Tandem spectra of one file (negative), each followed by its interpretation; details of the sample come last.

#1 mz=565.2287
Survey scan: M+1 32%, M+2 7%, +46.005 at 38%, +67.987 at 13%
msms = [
    (59.014, 100, "C2H3O2-"),
    (68.996, 21),
    (123.009, 38),
    (124.017, 29, "C6H4O3-•"),
    (138.032, 37, "C7H6O3-•"),
    (153.056, 29, "C8H9O3-"),
    (187.040, 20, "C11H7O3-"),
    (202.064, 23, "C12H10O3-•"),
    (327.088, 22, "C18H15O6-"),
    (358.107, 22, "C19H18O7-•"),
    (359.114, 25, "C19H19O7-"),
    (371.113, 28, "C20H19O7-"),
    (373.129, 40, "C20H21O7-"),
    (386.136, 24),
    (401.160, 28, "C22H25O7-"),
    (404.148, 30, "C21H24O8-•"),
    (405.156, 34, "C21H25O8-"),
    (419.171, 46, "C22H27O8-"),
    (519.187, 26, "C26H31O11-"),
    (535.181, 21, "C26H31O12-"),
    (550.205, 37, "C27H34O12-•"),
    (565.228, 65, "precursor")
]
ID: The ion is C28H37O12-. (p = 1.00). RT = 332 s Energy setting: 60.

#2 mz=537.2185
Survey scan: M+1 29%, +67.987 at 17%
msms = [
    (57.035, 12, "C3H5O-"),
    (59.014, 100, "C2H3O2-"),
    (69.035, 14, "C4H5O-"),
    (71.014, 49, "C3H3O2-"),
    (78.959, 28),
    (85.030, 15, "C4H5O2-"),
    (89.024, 37, "C3H5O3-"),
    (96.970, 18),
    (101.025, 23, "C4H5O3-"),
    (113.025, 12, "C5H5O3-"),
    (119.035, 16, "C4H7O4-"),
    (124.017, 13, "C6H4O3-•"),
    (139.113, 26, "C9H15O-"),
    (143.035, 8, "C6H7O4-"),
    (163.061, 18, "C6H11O5-"),
    (179.057, 18, "C6H11O6-"),
    (183.103, 100, "C10H15O3-"),
    (197.118, 12, "C11H17O3-"),
    (211.025, 10, "C9H7O6-"),
    (225.113, 11, "C12H17O4-"),
    (325.114, 67, "C12H21O10-"),
    (392.286, 9)
]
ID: The ion is C23H37O14-. (p = 0.99). RT = 336 s Energy setting: 60.

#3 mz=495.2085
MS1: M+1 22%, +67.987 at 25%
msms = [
    (59.014, 88, "C2H3O2-"),
    (71.014, 67, "C3H3O2-"),
    (85.030, 17, "C4H5O2-"),
    (89.024, 43, "C3H5O3-"),
    (101.024, 32, "C4H5O3-"),
    (113.024, 21, "C5H5O3-"),
    (119.035, 12, "C4H7O4-"),
    (121.051, 21, "C4H9O4-"),
    (135.046, 28, "C8H7O2-"),
    (161.045, 17, "C6H9O5-"),
    (183.103, 100, "C10H15O3-"),
    (187.004, 10),
    (270.987, 39),
    (283.104, 94, "C10H19O9-"),
    (299.991, 22),
    (314.081, 11),
    (344.126, 15, "C19H20O6-•"),
    (345.135, 29, "C19H21O6-"),
    (357.137, 14),
    (403.070, 11),
    (433.041, 14),
    (463.053, 14)
]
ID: Tentative composition C21H35O13-. (p = 0.90). RT = 338 s Energy setting: 60.

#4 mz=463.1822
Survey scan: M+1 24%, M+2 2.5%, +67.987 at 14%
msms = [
    (55.019, 7, "C3H3O-"),
    (59.014, 69, "C2H3O2-"),
    (68.996, 26),
    (71.014, 44, "C3H3O2-"),
    (73.029, 16, "C3H5O2-"),
    (85.030, 10, "C4H5O2-"),
    (89.025, 27, "C3H5O3-"),
    (101.025, 22, "C4H5O3-"),
    (112.986, 8),
    (113.025, 9, "C5H5O3-"),
    (119.035, 9, "C4H7O4-"),
    (121.051, 24, "C4H9O4-"),
    (135.082, 7, "C9H11O-"),
    (153.092, 100, "C9H13O2-"),
    (161.046, 11, "C6H9O5-"),
    (167.108, 8, "C10H15O2-"),
    (195.103, 10, "C11H15O3-"),
    (197.082, 7, "C10H13O4-"),
    (263.084, 5),
    (283.104, 25, "C10H19O9-"),
    (302.316, 5),
    (463.183, 16, "precursor")
]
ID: The ion is C20H31O12-. (p = 0.98). RT = 336 s Energy setting: 60.

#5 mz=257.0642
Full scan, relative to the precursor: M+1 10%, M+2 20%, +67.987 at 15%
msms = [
    (85.066, 100, "C5H9O-"),
    (113.061, 13, "C6H9O2-"),
    (115.040, 12, "C5H7O3-")
]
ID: Likely formula C8H14O5 ([M-H+HCOONa]-, ion C9H14NaO7-). This ion alone may not settle the call. (p = 0.91). RT = 330 s Energy setting: 60.

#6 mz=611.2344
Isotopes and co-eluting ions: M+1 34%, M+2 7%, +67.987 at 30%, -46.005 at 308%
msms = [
    (59.014, 61, "C2H3O2-"),
    (123.009, 20),
    (124.017, 17, "C6H4O3-•"),
    (138.032, 24, "C7H6O3-•"),
    (139.040, 9, "C7H7O3-"),
    (153.056, 17, "C8H9O3-"),
    (159.045, 9, "C10H7O2-"),
    (187.040, 12, "C11H7O3-"),
    (202.064, 10),
    (327.088, 10, "C18H15O6-"),
    (358.106, 19, "C19H18O7-•"),
    (359.114, 16, "C19H19O7-"),
    (371.115, 10, "C20H19O7-"),
    (373.129, 21, "C20H21O7-"),
    (386.136, 15),
    (401.162, 22, "C22H25O7-"),
    (404.148, 11, "C21H24O8-•"),
    (405.156, 24, "C21H25O8-"),
    (419.171, 41, "C22H27O8-"),
    (519.187, 14, "C26H31O11-"),
    (550.207, 39, "C27H34O12-•"),
    (565.230, 100, "C28H37O12-")
]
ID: The ion is C29H39O14-. (p = 1.00). RT = 333 s Energy setting: 60.

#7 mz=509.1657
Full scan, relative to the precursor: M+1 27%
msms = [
    (59.014, 22, "C2H3O2-"),
    (68.940, 8),
    (71.014, 17, "C3H3O2-"),
    (101.024, 10, "C4H5O3-"),
    (107.014, 20),
    (121.029, 47, "C7H5O2-"),
    (123.009, 21),
    (124.017, 40, "C6H4O3-•"),
    (125.025, 100, "C6H5O3-"),
    (135.045, 12, "C8H7O2-"),
    (151.004, 14),
    (169.014, 63, "C7H5O5-"),
    (180.079, 54, "C10H12O3-•"),
    (313.056, 50, "C13H13O9-"),
    (314.803, 12),
    (317.140, 11, "C18H21O5-"),
    (340.258, 12),
    (347.151, 17, "C19H23O6-"),
    (419.467, 11),
    (509.166, 94, "precursor")
]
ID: Likely formula C24H30O12 ([M-H]-, ion C24H29O12-). (p = 0.98). RT = 339 s Energy setting: 60.

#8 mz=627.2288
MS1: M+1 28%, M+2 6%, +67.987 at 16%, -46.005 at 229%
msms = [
    (137.024, 4, "C7H5O3-"),
    (147.045, 7, "C9H7O2-"),
    (151.040, 5, "C8H7O3-"),
    (163.040, 5, "C9H7O3-"),
    (174.032, 5),
    (175.040, 31, "C10H7O3-"),
    (176.048, 8),
    (189.056, 5, "C11H9O3-"),
    (190.063, 18, "C11H10O3-•"),
    (191.071, 13, "C11H11O3-"),
    (205.087, 10, "C12H13O3-"),
    (208.074, 11, "C11H12O4-•"),
    (389.161, 100, "C21H25O7-")
]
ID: Tentative composition C29H39O15-. (p = 0.59). RT = 339 s Energy setting: 60.

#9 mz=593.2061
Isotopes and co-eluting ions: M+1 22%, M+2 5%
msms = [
    (68.996, 100, "CH2NaO2-"),
    (112.986, 66, "C2H2NaO4-")
]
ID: The ion is C23H38NaO16-. This ion alone may not settle the call. (p = 0.98). RT = 338 s Energy setting: 60.

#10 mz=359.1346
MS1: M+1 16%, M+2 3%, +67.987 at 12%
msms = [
    (55.019, 9, "C3H3O-"),
    (59.014, 31, "C2H3O2-"),
    (69.035, 8, "C4H5O-"),
    (71.014, 10, "C3H3O2-"),
    (71.050, 7, "C4H7O-"),
    (73.030, 9, "C3H5O2-"),
    (87.045, 62, "C4H7O2-"),
    (92.051, 4),
    (97.030, 17, "C5H5O2-"),
    (101.024, 5, "C4H5O3-"),
    (115.040, 5, "C5H7O3-"),
    (123.045, 8, "C7H7O2-"),
    (133.103, 5, "C10H13-"),
    (135.081, 17, "C9H11O-"),
    (153.092, 100, "C9H13O2-"),
    (160.041, 37),
    (179.072, 12, "C10H11O3-"),
    (195.102, 12, "C11H15O3-"),
    (197.082, 52, "C10H13O4-"),
    (219.054, 13),
    (239.093, 45, "C12H15O5-"),
    (341.114, 10)
]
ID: Likely formula C16H24O9 ([M-H]-, ion C16H23O9-). (p = 0.98). RT = 337 s Energy setting: 60.

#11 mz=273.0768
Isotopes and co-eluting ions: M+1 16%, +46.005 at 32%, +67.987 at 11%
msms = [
    (69.035, 7, "C4H5O-"),
    (83.014, 18),
    (109.030, 8, "C6H5O2-"),
    (125.025, 6),
    (134.038, 14, "C8H6O2-•"),
    (135.045, 100, "C8H7O2-"),
    (137.024, 50, "C7H5O3-")
]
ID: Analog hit: Blumeatin | COc1cc(O)c2c(c1)OC(c1cc(O)cc(O)c1)CC2=O | [M-H]- | delta -27.9949 | -CO. So [M-H]- of C15H14O5. Treat the relationship as a lead only. RT = 336 s Energy setting: 60.

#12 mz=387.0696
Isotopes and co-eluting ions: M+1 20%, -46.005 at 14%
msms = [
    (68.996, 100, "CF3-"),
    (112.986, 42, "C2F3O2-")
]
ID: The ion is C17H14F3O7-. This ion alone may not settle the call. (p = 0.98). RT = 337 s Energy setting: 60.

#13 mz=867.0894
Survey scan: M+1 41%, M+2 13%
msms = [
    (132.022, 14),
    (144.022, 10),
    (145.030, 5, "C9H5O2-"),
    (160.017, 10),
    (172.017, 11),
    (173.025, 4),
    (200.012, 7),
    (216.006, 12),
    (226.999, 5),
    (242.994, 5),
    (244.002, 6),
    (271.997, 4),
    (283.996, 5),
    (299.991, 93),
    (300.999, 94),
    (433.041, 100, "C19H13O12-")
]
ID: The ion is C38H27O24-. (p = 0.98). RT = 339 s Energy setting: 60.

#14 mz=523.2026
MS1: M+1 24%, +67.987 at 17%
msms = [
    (59.014, 68, "C2H3O2-"),
    (68.996, 9),
    (71.014, 46, "C3H3O2-"),
    (73.030, 7, "C3H5O2-"),
    (81.071, 10),
    (85.030, 7, "C4H5O2-"),
    (89.025, 61, "C3H5O3-"),
    (97.030, 5, "C5H5O2-"),
    (101.024, 16, "C4H5O3-"),
    (113.024, 5, "C5H5O3-"),
    (125.024, 13, "C6H5O3-"),
    (131.035, 13, "C5H7O4-"),
    (139.113, 11),
    (149.046, 20, "C5H9O5-"),
    (183.103, 100, "C10H15O3-"),
    (191.057, 5),
    (293.087, 4)
]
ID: Level 3: related to the [M+HCOO]- ion of a known compound, CC(CCc1ccc(O)cc1)OC1OC(COC2OCC(O)(CO)C2O)C(O)C(O)C1O, with +H2O (+18.0106 Da). Ion formula C22H35O14-. The link is tentative. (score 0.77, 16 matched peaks). RT = 333 s Energy setting: 60.

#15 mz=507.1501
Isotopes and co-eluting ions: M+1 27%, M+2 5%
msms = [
    (57.035, 23, "C3H5O-"),
    (69.035, 5, "C4H5O-"),
    (71.014, 7, "C3H3O2-"),
    (78.011, 14),
    (79.019, 5, "C5H3O-"),
    (95.014, 6, "C5H3O2-"),
    (97.030, 5, "C5H5O2-"),
    (107.014, 45),
    (121.030, 16, "C7H5O2-"),
    (123.009, 26),
    (124.017, 50, "C6H4O3-•"),
    (125.025, 100, "C6H5O3-"),
    (151.004, 13),
    (168.007, 5),
    (169.014, 79, "C7H5O5-"),
    (178.064, 5),
    (193.087, 6, "C11H13O3-"),
    (313.057, 57, "C13H13O9-"),
    (507.151, 83, "precursor")
]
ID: The ion is C24H27O12-. (p = 0.99). RT = 329 s Energy setting: 60.

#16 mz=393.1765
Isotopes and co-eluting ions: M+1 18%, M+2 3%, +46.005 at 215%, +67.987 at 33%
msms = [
    (59.014, 100, "C2H3O2-"),
    (68.996, 34),
    (71.014, 57, "C3H3O2-"),
    (89.024, 45, "C3H5O3-"),
    (101.025, 59, "C4H5O3-"),
    (113.051, 34),
    (115.977, 32),
    (161.045, 51)
]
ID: The ion is C17H29O10-. (p = 0.92). RT = 334 s Energy setting: 60.

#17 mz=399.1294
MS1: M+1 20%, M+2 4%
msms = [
    (59.014, 11, "C2H3O2-"),
    (68.995, 4),
    (71.014, 28, "C3H3O2-"),
    (85.030, 19, "C4H5O2-"),
    (87.009, 10, "C3H3O3-"),
    (91.055, 100, "C7H7-"),
    (111.009, 6, "C5H3O3-"),
    (113.025, 24, "C5H5O3-"),
    (117.035, 14, "C8H5O-"),
    (135.045, 25, "C8H7O2-"),
    (188.948, 5),
    (249.062, 5, "C9H13O8-"),
    (263.078, 15, "C10H15O8-"),
    (281.087, 20),
    (290.309, 5),
    (293.904, 4),
    (356.085, 8)
]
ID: Likely formula C18H24O10 ([M-H]-, ion C18H23O10-). (p = 0.85). RT = 334 s Energy setting: 60.

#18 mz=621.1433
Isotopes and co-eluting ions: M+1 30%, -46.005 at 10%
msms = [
    (57.035, 9, "C3H5O-"),
    (68.996, 100, "CF3-"),
    (107.014, 18),
    (112.986, 40, "C2F3O2-"),
    (121.030, 6, "C7H5O2-"),
    (123.009, 10),
    (124.017, 21, "C6H4O3-•"),
    (125.024, 46, "C6H5O3-"),
    (151.004, 5),
    (169.014, 33, "C7H5O5-"),
    (313.057, 33),
    (507.151, 89)
]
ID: The ion is C26H28F3O14-. This ion alone may not settle the call. (p = 0.97). RT = 330 s Energy setting: 60.

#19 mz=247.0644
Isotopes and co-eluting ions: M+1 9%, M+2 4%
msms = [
    (79.957, 100),
    (80.965, 91, "HO3S-"),
    (247.065, 74, "precursor")
]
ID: Likely formula C10H16O5S ([M-H]-, ion C10H15O5S-). (p = 0.94). RT = 339 s Energy setting: 60.

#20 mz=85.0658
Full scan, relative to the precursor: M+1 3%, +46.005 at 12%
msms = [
    (57.034, 5, "C3H5O-"),
    (69.035, 3, "C4H5O-"),
    (83.050, 1),
    (85.066, 100, "precursor")
]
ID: Likely formula C5H10O ([M-H]-, ion C5H9O-). (p = 0.97). RT = 330 s Energy setting: 60.
Candidates for C5H10O [M-H]-, with the chance of each: PRENOL, CC(C)=CCO 0.12; 2-Methyl-2-buten-1-ol, CC=C(C)CO 0.04; Pentanal, CCCCC=O 0.04; something else 0.80

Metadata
Sample origin: Quercus ilex
Instrument: Thermo Q Exactive Orbitrap
Preparation in this study: Freeze-dried leaf powder extracted with cold 80% ethanol, sonicated, dried and reconstituted in 50% methanol; UHPLC BEH C18 with water/methanol 0.1% formic acid gradient, Q Exactive Orbitrap, positive and negative modes.
Sample metadata: material: leaf; treatment: combined stress (P. cinnamomi inoculation plus drought); method: negative mode; time: day 12; chromatography: Reversed phase; ACQUITY UPLC BEH C18 (100 x 2.1mm,1.7um)
Data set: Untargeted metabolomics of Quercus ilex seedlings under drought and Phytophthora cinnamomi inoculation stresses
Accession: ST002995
